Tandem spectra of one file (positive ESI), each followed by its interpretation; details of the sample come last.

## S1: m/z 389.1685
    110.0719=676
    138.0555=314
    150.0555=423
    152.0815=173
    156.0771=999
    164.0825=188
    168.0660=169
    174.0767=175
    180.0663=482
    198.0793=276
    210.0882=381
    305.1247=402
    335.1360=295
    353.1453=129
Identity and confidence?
Ion C15H25N4O8+, likely [M+H]+ of C15H24N4O8; structure open. Class: Peptidomimetics. Confidence 0.99. Retention 13 s.
Candidates for C15H24N4O8 [M+H]+, with the chance of each: O=C(CCNCC(=O)C(O)C(O)C(O)CO)NC(Cc1cnc[nH]1)C(=O)O (in silico) (0.17); O=C(CCNCC1(O)OC(CO)C(O)C1O)NC(Cc1cnc[nH]1)C(=O)O (in silico) (0.03); not listed (0.80)
Fragment ions: 335.1360: C15H19N4O5+; 305.1247: C13H21O8+; 210.0882: C9H12N3O3+; 198.0793: C12H10N2O+•; 180.0663: C9H10NO3+; 174.0767: C7H12NO4+; 168.0660: C8H10NO3+; 164.0825: C8H10N3O+; 156.0771: C6H10N3O2+; 150.0555: C8H8NO2+; 138.0555: C7H8NO2+; 110.0719: C5H8N3+

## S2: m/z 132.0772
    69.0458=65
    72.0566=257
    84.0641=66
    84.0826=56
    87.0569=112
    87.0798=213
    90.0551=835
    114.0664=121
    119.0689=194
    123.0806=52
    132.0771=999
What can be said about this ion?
The ion is C4H10N3O2+. Class: Carboxylic acids and derivatives. Confidence 1.00. Retention 16 s.
Fragment ions: 132.0771: C4H10N3O2+ (precursor); 114.0664: C4H8N3O+; 90.0551: C3H8NO2+; 69.0458: C3H5N2+

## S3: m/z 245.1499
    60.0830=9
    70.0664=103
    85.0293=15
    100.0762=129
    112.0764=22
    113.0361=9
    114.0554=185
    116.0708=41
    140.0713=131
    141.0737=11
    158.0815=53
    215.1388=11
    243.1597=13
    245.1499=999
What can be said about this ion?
Ion C11H21N2O4+, likely [M]+ of C11H21N2O4; structure open. Class: Carboxylic acids and derivatives. Confidence 0.93. Retention 21 s.
Candidates for C11H21N2O4 [M]+, with the chance of each: C[N+](C)(C)C(CO)C(=O)N1CCCC1C(=O)O (in silico) (0.18); not listed (0.82)
Fragment ions: 245.1499: C11H21N2O4+ (precursor); 158.0815: C7H12NO3+; 140.0713: C7H10NO2+; 116.0708: C5H10NO2+; 114.0554: C5H8NO2+; 113.0361: C4H5N2O2+; 112.0764: C6H10NO+; 100.0762: C5H10NO+; 85.0293: C4H5O2+; 70.0664: C4H8N+

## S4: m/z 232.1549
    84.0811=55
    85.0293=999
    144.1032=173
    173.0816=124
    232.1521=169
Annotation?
The ion is C11H22NO4+. Class: Fatty Acyls. Confidence 1.00. Retention 37 s.
Fragment ions: 173.0816: C8H13O4+; 144.1032: C7H14NO2+; 85.0293: C4H5O2+; 84.0811: C5H10N+

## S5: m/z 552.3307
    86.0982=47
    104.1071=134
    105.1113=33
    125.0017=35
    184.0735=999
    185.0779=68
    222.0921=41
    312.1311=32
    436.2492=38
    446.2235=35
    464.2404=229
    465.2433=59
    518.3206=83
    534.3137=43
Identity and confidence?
The ion is C26H51NO9P+. This ion alone may not settle the call. Confidence 0.93. Retention 355 s.
Fragment ions: 222.0921: C15H12NO+; 104.1071: C5H14NO+

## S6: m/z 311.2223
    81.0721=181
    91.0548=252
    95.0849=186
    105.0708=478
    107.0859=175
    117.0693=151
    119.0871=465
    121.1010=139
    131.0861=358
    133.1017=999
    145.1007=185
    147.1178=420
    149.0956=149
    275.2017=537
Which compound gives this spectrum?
The ion is C18H31O4+. Confidence 1.00. Retention 369 s.
Fragment ions: 275.2017: C18H27O2+; 147.1178: C11H15+; 133.1017: C10H13+; 131.0861: C10H11+; 121.1010: C9H13+; 119.0871: C9H11+; 107.0859: C8H11+; 105.0708: C8H9+; 91.0548: C7H7+

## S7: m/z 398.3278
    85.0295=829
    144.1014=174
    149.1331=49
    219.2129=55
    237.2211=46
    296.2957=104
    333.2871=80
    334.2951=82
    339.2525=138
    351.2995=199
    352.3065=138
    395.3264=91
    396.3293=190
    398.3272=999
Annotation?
The ion is C23H44NO4+. Class: Fatty Acyls. Confidence 0.99. Retention 418 s.
Fragment ions: 398.3272: C23H44NO4+ (precursor); 296.2957: C19H38NO+; 219.2129: C16H27+; 149.1331: C11H17+; 85.0295: C4H5O2+

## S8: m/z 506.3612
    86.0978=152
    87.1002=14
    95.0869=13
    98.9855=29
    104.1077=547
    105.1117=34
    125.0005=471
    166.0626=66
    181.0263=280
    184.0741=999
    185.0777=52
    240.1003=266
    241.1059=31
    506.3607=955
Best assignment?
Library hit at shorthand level: LPC O-18:2 | C26H52NO6P | [M+H]+. The chain is known only by its carbons and double bonds. Compound class: ether lysophosphatidylcholine. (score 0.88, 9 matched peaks). Retention 443 s.
Fragment ions: 506.3607: C26H53NO6P+ (precursor); 240.1003: C8H19NO5P+; 181.0263: C5H10O5P+; 125.0005: C2H6O4P+; 104.1077: C5H14NO+; 98.9855: H4O4P+; 95.0869: C7H11+; 86.0978: C5H12N+

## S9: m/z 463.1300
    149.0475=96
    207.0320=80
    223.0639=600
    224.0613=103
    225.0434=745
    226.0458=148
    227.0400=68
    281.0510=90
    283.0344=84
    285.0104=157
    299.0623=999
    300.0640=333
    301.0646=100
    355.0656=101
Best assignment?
The ion is C23H22F3N2O3S+. Confidence 0.92. Retention 497 s.
Fragment ions: 355.0656: C20H12F3NS+•; 299.0623: C16H13NO3S+•; 223.0639: C14H9NO2+•; 207.0320: C5H10F3O3S+

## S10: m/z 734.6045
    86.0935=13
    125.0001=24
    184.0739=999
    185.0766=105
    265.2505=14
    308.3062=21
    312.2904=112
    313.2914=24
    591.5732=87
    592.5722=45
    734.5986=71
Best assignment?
[M+H]+ of PC O-33:0, C41H84NO7P (rule-based lipid annotation). Only the total of carbons and double bonds is known. Retention 530 s.
Fragment ions: 592.5722: C38H74NO3+; 591.5732: C39H75O3+

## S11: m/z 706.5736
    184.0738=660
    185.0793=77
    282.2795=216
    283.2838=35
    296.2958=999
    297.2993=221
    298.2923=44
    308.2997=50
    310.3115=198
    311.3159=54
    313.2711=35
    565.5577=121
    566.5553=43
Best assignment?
Formula only (level 4): ion C39H81NO7P+; adduct uncertain. Retention 540 s.
Fragment ions: 566.5553: C36H72NO3+; 565.5577: C37H73O3+; 310.3115: C20H40NO+; 296.2958: C19H38NO+

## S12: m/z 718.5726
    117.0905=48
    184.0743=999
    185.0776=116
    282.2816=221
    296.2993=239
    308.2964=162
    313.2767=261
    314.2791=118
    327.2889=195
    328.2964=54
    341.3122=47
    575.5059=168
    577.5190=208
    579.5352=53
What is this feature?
Lipid: PC O-32:1 (C40H80NO7P, [M+H]+). Retention 583 s.
Fragment ions: 575.5059: C37H67O4+; 313.2767: C19H37O3+; 308.2964: C20H38NO+; 282.2816: C18H36NO+

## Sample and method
Source given for the study: food metagenome
Instrument: maXis
Extract: ethanol
Material: food and beverage
Method: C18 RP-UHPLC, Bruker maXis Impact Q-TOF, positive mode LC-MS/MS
Dataset: Global Foodomics dataset 3500
